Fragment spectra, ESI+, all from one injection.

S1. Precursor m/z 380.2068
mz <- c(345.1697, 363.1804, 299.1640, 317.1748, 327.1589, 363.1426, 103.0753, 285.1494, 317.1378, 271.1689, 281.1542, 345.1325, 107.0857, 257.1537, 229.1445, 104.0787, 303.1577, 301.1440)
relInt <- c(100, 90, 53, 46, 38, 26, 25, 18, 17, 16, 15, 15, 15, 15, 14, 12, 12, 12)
label <- c("C20H25O5+ (H2O + NH3 lost)", "C20H27O6+ (NH3 lost)", "C19H23O3+ (CH7NO3 lost)", "C19H25O4+ (CH5NO2 lost)", "C20H23O4+ (2 H2O + NH3 lost)", NA, "C5H11O2+", "C18H21O3+ (C2H9NO3 lost)", "C18H21O5+ (C2H9NO lost)", "C18H23O2+", "C19H21O2+ (CH9NO4 lost)", NA, "C8H11+", "C17H21O2+", "C12H21O4+", NA, NA, "C18H21O4+ (C2H9NO2 lost)")
Likely formula C20H26O6 ([M+NH4]+, ion C20H30NO6+). Elutes at 7.0 min.

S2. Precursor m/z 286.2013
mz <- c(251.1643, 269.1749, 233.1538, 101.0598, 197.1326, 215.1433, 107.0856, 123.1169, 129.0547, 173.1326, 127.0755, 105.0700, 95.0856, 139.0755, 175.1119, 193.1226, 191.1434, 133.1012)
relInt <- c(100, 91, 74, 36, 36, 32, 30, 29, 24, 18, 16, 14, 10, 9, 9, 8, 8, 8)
label <- c("C15H23O3+ (H2O + NH3 lost)", "C15H25O4+ (NH3 lost)", "C15H21O2+ (2 H2O + NH3 lost)", "C5H9O2+", "C15H17+ (H11NO4 lost)", "C15H19O+ (H9NO3 lost)", "C8H11+", "C9H15+", "C6H9O3+", "C13H17+", "C7H11O2+", "C8H9+", "C7H11+", "C8H11O2+", "C12H15O+", "C12H17O2+ (C3H11NO2 lost)", "C13H19O+ (C2H9NO3 lost)", "C10H13+")
Likely formula C15H24O4 ([M+NH4]+, ion C15H28NO4+). Elutes at 7.2 min.

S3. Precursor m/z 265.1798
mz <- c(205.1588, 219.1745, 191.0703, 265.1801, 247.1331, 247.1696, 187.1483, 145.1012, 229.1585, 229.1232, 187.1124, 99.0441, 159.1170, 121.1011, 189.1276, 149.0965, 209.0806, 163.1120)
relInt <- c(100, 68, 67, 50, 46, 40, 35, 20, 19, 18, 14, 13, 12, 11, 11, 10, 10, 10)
label <- c("C14H21O+ (C2H4O2 lost)", "C15H23O+ (CH2O2 lost)", NA, "precursor", NA, "C16H23O2+ (H2O lost)", "C14H19+ (C2H6O3 lost)", "C11H13+", "C16H21O+ (2 H2O lost)", NA, "C13H15O+ (C3H10O2 lost)", "C5H7O2+", "C12H15+", "C9H13+", "C13H17O+ (C3H8O2 lost)", "C10H13O+", NA, "C11H15O+")
The ion is C16H25O3+. Elutes at 6.9 min.

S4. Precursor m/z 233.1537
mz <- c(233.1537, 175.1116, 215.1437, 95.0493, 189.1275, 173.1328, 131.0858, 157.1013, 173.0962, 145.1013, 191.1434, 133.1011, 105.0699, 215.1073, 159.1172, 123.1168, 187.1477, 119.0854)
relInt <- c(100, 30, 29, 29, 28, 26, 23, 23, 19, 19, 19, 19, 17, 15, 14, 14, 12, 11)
label <- c("precursor", "C12H15O+ (C3H6O lost)", "C15H19O+ (H2O lost)", "C6H7O+", "C13H17O+ (C2H4O lost)", "C13H17+ (C2H4O2 lost)", "C10H11+", "C12H13+ (C3H8O2 lost)", "C12H13O+ (C3H8O lost)", "C11H13+ (C4H8O2 lost)", "C13H19O+ (C2H2O lost)", "C10H13+", "C8H9+", NA, "C12H15+ (C3H6O2 lost)", "C9H15+", "C14H19+ (CH2O2 lost)", "C9H11+")
The ion is C15H21O2+. Elutes at 7.2 min.

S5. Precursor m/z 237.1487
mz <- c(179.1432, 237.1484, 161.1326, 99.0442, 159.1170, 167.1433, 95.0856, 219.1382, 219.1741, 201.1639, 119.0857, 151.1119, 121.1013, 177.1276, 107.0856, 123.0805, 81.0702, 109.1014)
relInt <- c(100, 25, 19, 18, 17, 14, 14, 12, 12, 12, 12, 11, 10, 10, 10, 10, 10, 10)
label <- c("C12H19O+ (C2H2O2 lost)", "precursor", "C12H17+ (C2H4O3 lost)", "C5H7O2+", "C12H15+ (C2H6O3 lost)", "C11H19O+ (C3H2O2 lost)", "C7H11+", "C14H19O2+ (H2O lost)", NA, NA, "C9H11+", "C10H15O+ (C4H6O2 lost)", "C9H13+", "C12H17O+ (C2H4O2 lost)", "C8H11+", "C8H11O+", "C6H9+", "C8H13+")
Likely formula C14H20O3 ([M+H]+, ion C14H21O3+). Elutes at 6.8 min.

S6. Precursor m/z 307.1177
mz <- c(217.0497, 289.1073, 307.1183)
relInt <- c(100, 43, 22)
label <- c("C12H9O4+ (C4H10O2 lost)", "C16H17O5+ (H2O lost)", "precursor")
Likely formula C16H18O6 ([M+H]+, ion C16H19O6+). Elutes at 6.8 min.

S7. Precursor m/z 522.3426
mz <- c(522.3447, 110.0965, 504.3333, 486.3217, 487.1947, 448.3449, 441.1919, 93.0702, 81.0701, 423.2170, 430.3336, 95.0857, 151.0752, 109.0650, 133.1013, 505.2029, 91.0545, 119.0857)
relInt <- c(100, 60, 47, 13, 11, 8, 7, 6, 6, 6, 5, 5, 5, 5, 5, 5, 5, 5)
label <- c("precursor", "C7H12N+", "C29H46NO6+ (H2O lost)", "C29H44NO5+ (2 H2O lost)", NA, NA, NA, "C7H9+", "C6H9+", NA, NA, "C7H11+", "C9H11O2+", "C7H9O+", "C10H13+", NA, "C7H7+", "C9H11+")
The ion is C29H48NO7+. Elutes at 6.6 min.

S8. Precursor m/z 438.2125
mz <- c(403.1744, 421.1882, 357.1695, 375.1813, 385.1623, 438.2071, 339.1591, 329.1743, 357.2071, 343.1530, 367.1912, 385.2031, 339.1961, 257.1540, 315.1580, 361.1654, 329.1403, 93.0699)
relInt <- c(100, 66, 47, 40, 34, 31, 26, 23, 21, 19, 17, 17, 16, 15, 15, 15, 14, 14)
label <- c("C22H27O7+ (H2O + NH3 lost)", NA, "C21H25O5+ (CH7NO3 lost)", "C21H27O6+ (CH5NO2 lost)", NA, NA, "C21H23O4+ (CH9NO4 lost)", "C20H25O4+", NA, NA, NA, NA, NA, "C17H21O2+", NA, "C20H25O6+ (C2H7NO2 lost)", NA, "C7H9+")
Likely formula C22H28O8 ([M+NH4]+, ion C22H32NO8+). Elutes at 6.6 min.

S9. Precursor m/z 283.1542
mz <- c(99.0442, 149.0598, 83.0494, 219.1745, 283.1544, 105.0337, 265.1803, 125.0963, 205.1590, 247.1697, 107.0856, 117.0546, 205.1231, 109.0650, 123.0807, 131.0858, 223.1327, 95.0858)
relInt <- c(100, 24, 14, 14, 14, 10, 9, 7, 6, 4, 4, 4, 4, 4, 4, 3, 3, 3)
label <- c("C5H7O2+", "C9H9O2+", "C5H7O+", NA, "precursor", "C7H5O+", NA, "C8H13O+", "C14H21O+ (CH2O4 lost)", NA, "C8H11+", "C5H9O3+", "C13H17O2+ (C2H6O3 lost)", "C7H9O+", NA, NA, NA, NA)
The ion is C15H23O5+. Elutes at 6.9 min.

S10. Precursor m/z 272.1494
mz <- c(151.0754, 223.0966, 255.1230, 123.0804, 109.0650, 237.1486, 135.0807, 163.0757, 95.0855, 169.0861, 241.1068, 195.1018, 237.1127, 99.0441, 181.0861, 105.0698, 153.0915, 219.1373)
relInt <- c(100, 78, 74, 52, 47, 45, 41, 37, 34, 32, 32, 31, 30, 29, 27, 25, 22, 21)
label <- c("C9H11O2+", "C12H15O4+ (CH7NO lost)", "C13H19O5+ (NH3 lost)", "C8H11O+", "C7H9O+", NA, "C9H11O+", "C10H11O2+", "C7H11+", "C9H13O3+", "C12H17O5+ (CH5N lost)", "C11H15O3+ (C2H7NO2 lost)", "C13H17O4+ (H2O + NH3 lost)", "C5H7O2+", "C10H13O3+ (C3H9NO2 lost)", "C8H9+", "C9H13O2+", NA)
Likely formula C13H18O5 ([M+NH4]+, ion C13H22NO5+). Elutes at 6.6 min.

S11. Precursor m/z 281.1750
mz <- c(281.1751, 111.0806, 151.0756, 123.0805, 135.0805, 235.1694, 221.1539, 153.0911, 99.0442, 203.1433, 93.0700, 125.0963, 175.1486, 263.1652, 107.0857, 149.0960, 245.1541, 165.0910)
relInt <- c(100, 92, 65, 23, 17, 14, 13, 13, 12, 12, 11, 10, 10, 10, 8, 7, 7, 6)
label <- c("precursor", "C7H11O+", "C9H11O2+", "C8H11O+", "C9H11O+", "C15H23O2+ (CH2O2 lost)", "C14H21O2+ (C2H4O2 lost)", "C9H13O2+", "C5H7O2+", "C14H19O+ (C2H6O3 lost)", "C7H9+", "C8H13O+", "C13H19+", "C16H23O3+ (H2O lost)", "C8H11+", "C10H13O+", "C16H21O2+ (2 H2O lost)", "C10H13O2+")
The ion is C16H25O4+. Elutes at 7.2 min.

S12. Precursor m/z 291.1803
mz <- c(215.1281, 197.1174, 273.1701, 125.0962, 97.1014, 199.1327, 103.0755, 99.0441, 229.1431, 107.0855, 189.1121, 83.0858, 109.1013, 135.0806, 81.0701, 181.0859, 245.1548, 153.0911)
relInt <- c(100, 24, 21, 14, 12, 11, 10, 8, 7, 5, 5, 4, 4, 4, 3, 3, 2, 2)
label <- c("C11H19O4+ (C3H8O2 lost)", "C11H17O3+ (C3H10O3 lost)", "C14H25O5+ (H2O lost)", "C8H13O+", "C7H13+", "C11H19O3+ (C3H8O3 lost)", "C5H11O2+", "C5H7O2+", "C12H21O4+ (C2H6O2 lost)", "C8H11+", "C9H17O4+", "C6H11+", NA, NA, NA, NA, NA, NA)
Likely formula C14H26O6 ([M+H]+, ion C14H27O6+). Elutes at 7.1 min.
Candidates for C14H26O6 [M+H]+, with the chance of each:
0.10 O=C(CCCCCCCC(=O)OCCCO)OCCO (in silico)
0.05 COCCOCCOC(=O)CCCCCCCC(=O)O (in silico)
0.85 none of these

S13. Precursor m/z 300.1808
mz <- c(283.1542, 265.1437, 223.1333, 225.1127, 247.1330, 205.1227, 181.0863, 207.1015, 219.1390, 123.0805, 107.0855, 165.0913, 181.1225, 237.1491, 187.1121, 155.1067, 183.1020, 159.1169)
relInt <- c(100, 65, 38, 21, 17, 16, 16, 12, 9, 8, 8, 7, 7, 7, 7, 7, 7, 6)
label <- c("C15H23O5+ (NH3 lost)", "C15H21O4+ (H2O + NH3 lost)", "C13H19O3+ (C2H7NO2 lost)", "C12H17O4+ (C3H9NO lost)", "C15H19O3+ (2 H2O + NH3 lost)", "C13H17O2+ (C2H9NO3 lost)", "C10H13O3+", "C12H15O3+ (C3H11NO2 lost)", "C14H19O2+ (CH7NO3 lost)", "C8H11O+", "C8H11+", "C10H13O2+", "C11H17O2+", "C14H21O3+ (CH5NO2 lost)", "C13H15O+", "C9H15O2+", "C10H15O3+", "C12H15+")
Likely formula C15H22O5 ([M+NH4]+, ion C15H26NO5+). Elutes at 6.7 min.

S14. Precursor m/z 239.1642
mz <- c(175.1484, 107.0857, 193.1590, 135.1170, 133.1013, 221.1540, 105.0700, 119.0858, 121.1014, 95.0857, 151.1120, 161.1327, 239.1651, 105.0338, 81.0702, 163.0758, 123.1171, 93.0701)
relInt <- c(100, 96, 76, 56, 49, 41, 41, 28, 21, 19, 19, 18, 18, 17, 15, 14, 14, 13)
label <- c("C13H19+ (CH2O2 + H2O lost)", "C8H11+", "C13H21O+ (CH2O2 lost)", "C10H15+", "C10H13+", "C14H21O2+ (H2O lost)", "C8H9+", "C9H11+", "C9H13+", "C7H11+", "C10H15O+ (C4H8O2 lost)", "C12H17+ (C2H6O3 lost)", "precursor", NA, "C6H9+", NA, "C9H15+", "C7H9+")
Level 3: related to the [M+H-H2O]+ ion of 5-hydroxyculmorin, CC1(C)C(O)CCC2(C)C3C(O)CC2(C)C(O)C31, with +O -CH2 (+1.9793 Da). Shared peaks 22, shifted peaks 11. Ion formula C14H23O3+. The formula is firmer than the structure. Elutes at 7.0 min.

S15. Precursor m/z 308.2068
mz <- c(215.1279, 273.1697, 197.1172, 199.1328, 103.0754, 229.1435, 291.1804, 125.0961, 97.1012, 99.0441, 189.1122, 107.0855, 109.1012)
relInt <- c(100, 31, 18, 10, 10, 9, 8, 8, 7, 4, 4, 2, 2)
label <- c("C11H19O4+ (C3H11NO2 lost)", "C14H25O5+ (H2O + NH3 lost)", "C11H17O3+", "C11H19O3+", "C5H11O2+", "C12H21O4+ (C2H9NO2 lost)", "C14H27O6+ (NH3 lost)", "C8H13O+", "C7H13+", NA, NA, NA, NA)
Likely formula C14H26O6 ([M+NH4]+, ion C14H30NO6+). Class: Hydroxy acids and derivatives. Elutes at 7.1 min.
Candidates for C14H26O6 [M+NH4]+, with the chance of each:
0.13 COCCOCCOC(=O)CCCCCCCC(=O)O (in silico)
0.87 none of these

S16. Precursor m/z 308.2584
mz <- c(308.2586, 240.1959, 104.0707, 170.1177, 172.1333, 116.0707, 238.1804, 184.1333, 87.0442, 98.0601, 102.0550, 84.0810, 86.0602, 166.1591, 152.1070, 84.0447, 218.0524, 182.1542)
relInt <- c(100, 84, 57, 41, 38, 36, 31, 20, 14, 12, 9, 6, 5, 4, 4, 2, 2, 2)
label <- c("precursor", "C14H26NO2+ (C5H8 lost)", "C4H10NO2+", "C9H16NO2+", "C9H18NO2+", "C5H10NO2+", "C14H24NO2+ (C5H10 lost)", "C10H18NO2+", "C4H7O2+", "C5H8NO+", "C4H8NO2+", "C5H10N+", "C4H8NO+", "C11H20N+", "C9H14NO+", NA, NA, NA)
The ion is C19H34NO2+. Elutes at 6.8 min.

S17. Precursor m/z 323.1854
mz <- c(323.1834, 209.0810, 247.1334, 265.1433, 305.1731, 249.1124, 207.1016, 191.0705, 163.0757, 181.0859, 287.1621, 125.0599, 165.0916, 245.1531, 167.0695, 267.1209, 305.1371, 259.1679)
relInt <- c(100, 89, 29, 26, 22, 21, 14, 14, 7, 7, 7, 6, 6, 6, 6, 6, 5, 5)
Unassigned. Elutes at 7.2 min.

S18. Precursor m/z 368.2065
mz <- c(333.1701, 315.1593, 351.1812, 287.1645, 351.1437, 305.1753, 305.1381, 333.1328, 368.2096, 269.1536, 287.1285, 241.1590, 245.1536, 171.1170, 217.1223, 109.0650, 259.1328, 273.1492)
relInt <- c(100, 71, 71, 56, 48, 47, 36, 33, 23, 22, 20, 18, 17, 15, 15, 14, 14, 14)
label <- c("C19H25O5+ (H2O + NH3 lost)", "C19H23O4+ (2 H2O + NH3 lost)", "C19H27O6+ (NH3 lost)", "C18H23O3+ (CH7NO3 lost)", NA, "C18H25O4+ (CH5NO2 lost)", "C17H21O5+ (C2H9NO lost)", NA, "precursor", "C18H21O2+ (CH9NO4 lost)", "C17H19O4+ (C2H11NO2 lost)", "C17H21O+", "C16H21O2+", "C13H15+", "C14H17O2+", "C7H9O+", "C16H19O3+", "C17H21O3+ (C2H9NO3 lost)")
Likely formula C19H26O6 ([M+NH4]+, ion C19H30NO6+). Elutes at 6.6 min.

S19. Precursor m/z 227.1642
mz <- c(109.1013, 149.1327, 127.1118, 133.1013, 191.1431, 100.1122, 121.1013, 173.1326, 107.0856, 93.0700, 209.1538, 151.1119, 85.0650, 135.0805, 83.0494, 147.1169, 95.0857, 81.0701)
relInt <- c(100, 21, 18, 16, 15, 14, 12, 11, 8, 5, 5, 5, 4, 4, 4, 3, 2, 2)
label <- c("C8H13+", "C11H17+ (C2H6O3 lost)", "C8H15O+", "C10H13+ (C3H10O3 lost)", "C13H19O+ (2 H2O lost)", NA, "C9H13+", "C13H17+ (3 H2O lost)", "C8H11+", "C7H9+", "C13H21O2+ (H2O lost)", "C10H15O+ (C3H8O2 lost)", NA, NA, NA, NA, NA, NA)
The ion is C13H23O3+. Elutes at 6.8 min.

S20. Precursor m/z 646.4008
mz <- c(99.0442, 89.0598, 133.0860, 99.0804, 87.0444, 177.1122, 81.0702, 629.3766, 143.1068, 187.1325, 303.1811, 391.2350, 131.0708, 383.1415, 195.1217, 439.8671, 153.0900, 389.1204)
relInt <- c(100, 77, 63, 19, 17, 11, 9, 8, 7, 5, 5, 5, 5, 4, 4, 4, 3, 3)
label <- c("C5H7O2+", "C4H9O2+", "C6H13O3+", "C6H11O+", "C4H7O2+", "C8H17O4+", "C6H9+", "C29H57O14+ (NH3 lost)", "C8H15O2+", "C10H19O3+", "C15H27O6+", NA, "C6H11O3+", NA, NA, NA, NA, NA)
Likely formula C29H56O14 ([M+NH4]+, ion C29H60NO14+). Elutes at 6.9 min.
Candidates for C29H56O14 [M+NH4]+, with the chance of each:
0.21 C#CCOCCOCCOCCOCCOCCOCCOCCOCCOCCOCCOCCOCCOCCO
0.79 none of these

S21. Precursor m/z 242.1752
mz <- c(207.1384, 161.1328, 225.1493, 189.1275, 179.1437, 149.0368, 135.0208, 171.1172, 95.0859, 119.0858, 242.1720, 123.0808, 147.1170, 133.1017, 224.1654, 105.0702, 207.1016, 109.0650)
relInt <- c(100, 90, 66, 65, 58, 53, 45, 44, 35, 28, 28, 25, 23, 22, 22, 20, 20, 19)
label <- c("C13H19O2+ (H2O + NH3 lost)", "C12H17+ (CH7NO3 lost)", "C13H21O3+ (NH3 lost)", "C13H17O+ (2 H2O + NH3 lost)", "C12H19O+ (CH5NO2 lost)", NA, NA, "C13H15+ (H9NO3 lost)", "C7H11+", "C9H11+", NA, "C8H11O+", "C11H15+ (C2H9NO3 lost)", "C10H13+", "C13H22NO2+ (H2O lost)", "C8H9+", NA, "C7H9O+")
The ion is C13H24NO3+. Elutes at 6.5 min.

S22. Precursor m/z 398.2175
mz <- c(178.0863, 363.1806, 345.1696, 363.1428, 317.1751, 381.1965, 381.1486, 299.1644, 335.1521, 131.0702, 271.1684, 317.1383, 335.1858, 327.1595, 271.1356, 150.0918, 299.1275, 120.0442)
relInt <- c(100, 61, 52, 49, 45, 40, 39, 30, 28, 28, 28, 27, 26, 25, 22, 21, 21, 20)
label <- c("C10H12NO2+", "C20H27O6+ (H2O + NH3 lost)", "C20H25O5+ (2 H2O + NH3 lost)", NA, "C19H25O4+ (CH7NO3 lost)", NA, NA, "C19H23O3+ (CH9NO4 lost)", NA, "C6H11O3+", NA, "C18H21O5+ (C2H11NO2 lost)", "C19H27O5+ (CH5NO2 lost)", "C20H23O4+ (H9NO3 lost)", NA, "C9H12NO+", "C18H19O4+ (C2H13NO3 lost)", NA)
The ion is C20H32NO7+. Elutes at 6.6 min.

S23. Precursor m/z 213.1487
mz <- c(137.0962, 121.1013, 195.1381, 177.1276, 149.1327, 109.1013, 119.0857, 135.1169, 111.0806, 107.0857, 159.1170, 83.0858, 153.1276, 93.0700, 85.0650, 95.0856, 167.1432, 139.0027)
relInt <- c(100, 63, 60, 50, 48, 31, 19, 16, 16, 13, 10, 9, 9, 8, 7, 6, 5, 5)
label <- c("C9H13O+ (C3H8O2 lost)", "C9H13+ (C3H8O3 lost)", "C12H19O2+ (H2O lost)", "C12H17O+ (2 H2O lost)", "C11H17+ (CH2O2 + H2O lost)", "C8H13+", "C9H11+ (C3H10O3 lost)", "C10H15+ (C2H6O3 lost)", "C7H11O+", "C8H11+", "C12H15+ (3 H2O lost)", NA, "C10H17O+ (C2H4O2 lost)", "C7H9+", NA, "C7H11+", "C11H19O+ (CH2O2 lost)", NA)
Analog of Loliolide (CC1(C)CC(O)CC2(C)OC(=O)C=C12); mass difference +16.0313, +CH4. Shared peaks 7, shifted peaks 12. So [M+H]+ of C12H20O3. Treat the relationship as a lead only. Elutes at 7.0 min.

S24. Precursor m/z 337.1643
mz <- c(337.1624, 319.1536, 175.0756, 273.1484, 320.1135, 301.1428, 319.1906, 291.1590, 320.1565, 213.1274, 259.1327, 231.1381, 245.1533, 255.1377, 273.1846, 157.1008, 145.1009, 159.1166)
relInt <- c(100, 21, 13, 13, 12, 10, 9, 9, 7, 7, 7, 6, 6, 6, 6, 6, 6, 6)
No confident match or formula. Elutes at 6.5 min.

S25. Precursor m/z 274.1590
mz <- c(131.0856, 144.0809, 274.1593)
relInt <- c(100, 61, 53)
label <- c("C10H11+", "C10H10N+", "precursor")
Likely formula C20H19N ([M+H]+, ion C20H20N+). Elutes at 6.9 min.

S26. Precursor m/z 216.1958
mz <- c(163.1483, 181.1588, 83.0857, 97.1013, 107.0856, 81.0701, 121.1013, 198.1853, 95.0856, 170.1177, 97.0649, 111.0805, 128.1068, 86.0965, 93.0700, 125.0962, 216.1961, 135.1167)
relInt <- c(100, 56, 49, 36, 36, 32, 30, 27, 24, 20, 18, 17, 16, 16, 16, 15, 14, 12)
label <- c("C12H19+ (2 H2O + NH3 lost)", "C12H21O+ (H2O + NH3 lost)", "C6H11+", "C7H13+", "C8H11+", "C6H9+", "C9H13+ (C3H13NO2 lost)", "C12H24NO+ (H2O lost)", "C7H11+", NA, "C6H9O+", "C7H11O+", "C7H14NO+ (C5H12O lost)", "C5H12N+", "C7H9+", NA, "precursor", "C10H15+ (C2H11NO2 lost)")
The ion is C12H26NO2+. Elutes at 6.9 min.

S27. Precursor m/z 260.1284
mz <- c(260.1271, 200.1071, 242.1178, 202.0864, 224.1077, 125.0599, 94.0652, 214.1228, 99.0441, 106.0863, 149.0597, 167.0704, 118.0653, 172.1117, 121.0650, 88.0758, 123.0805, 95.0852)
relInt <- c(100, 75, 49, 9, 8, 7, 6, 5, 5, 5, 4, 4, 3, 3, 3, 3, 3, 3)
label <- c("precursor", "C13H14NO+ (C2H4O2 lost)", "C15H16NO2+ (H2O lost)", "C12H12NO2+ (C3H6O lost)", "C15H14NO+ (2 H2O lost)", "C7H9O2+", "C6H8N+", "C14H16NO+ (CH2O2 lost)", "C5H7O2+", "C4H12NO2+", "C9H9O2+", "C9H11O3+ (C6H7N lost)", "C8H8N+", "C12H14N+ (C3H4O3 lost)", "C8H9O+", "C4H10NO+", "C8H11O+", NA)
Likely formula C15H17NO3 ([M+H]+, ion C15H18NO3+). Elutes at 7.0 min.

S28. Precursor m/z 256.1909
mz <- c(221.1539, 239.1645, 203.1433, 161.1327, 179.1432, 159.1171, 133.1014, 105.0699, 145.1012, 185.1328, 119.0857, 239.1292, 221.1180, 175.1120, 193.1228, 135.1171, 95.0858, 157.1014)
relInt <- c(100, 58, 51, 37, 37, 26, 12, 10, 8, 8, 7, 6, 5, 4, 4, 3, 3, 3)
label <- c("C14H21O2+ (H2O + NH3 lost)", "C14H23O3+ (NH3 lost)", "C14H19O+ (2 H2O + NH3 lost)", "C12H17+ (C2H9NO3 lost)", NA, "C12H15+ (C2H11NO3 lost)", "C10H13+", "C8H9+", NA, "C14H17+ (H9NO3 lost)", "C9H11+", NA, NA, NA, NA, "C10H15+", "C7H11+", NA)
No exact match. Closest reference: Oxandrolone, CC12COC(=O)CC1CCC1C2CCC2(C)C1CCC2(C)O ([M+NH4]+ 324.2533), shifted by -68.0626 (-C5H8). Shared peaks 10, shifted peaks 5. That gives C14H22O3 ([M+NH4]+). The link is tentative. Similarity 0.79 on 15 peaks. Elutes at 6.5 min.

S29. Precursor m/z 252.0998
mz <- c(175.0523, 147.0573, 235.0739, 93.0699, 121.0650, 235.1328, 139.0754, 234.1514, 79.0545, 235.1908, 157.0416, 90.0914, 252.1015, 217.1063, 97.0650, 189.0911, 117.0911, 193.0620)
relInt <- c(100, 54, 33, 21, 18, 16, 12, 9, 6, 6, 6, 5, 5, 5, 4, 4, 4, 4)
label <- c("C8H12ClO2+ (C2H7NO2 lost)", "C7H12ClO+", "C10H16ClO4+ (NH3 lost)", "C7H9+", "C8H9O+", NA, "C8H11O2+", NA, "C6H7+", NA, "C8H10ClO+ (C2H9NO3 lost)", NA, "precursor", NA, "C6H9O+", NA, "C6H13O2+", "C8H14ClO3+ (C2H5NO lost)")
Likely formula C10H15ClO4 ([M+NH4]+, ion C10H19ClNO4+). Elutes at 6.6 min.

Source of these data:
Source given for the study: environmental samples
MS platform: Q Exactive
Setting: coral reef
Material: reef water dissolved organic matter
Study: Moorea2021 Diel PearlJam Recharge
Keywords: Coral reefs, DOM
MassIVE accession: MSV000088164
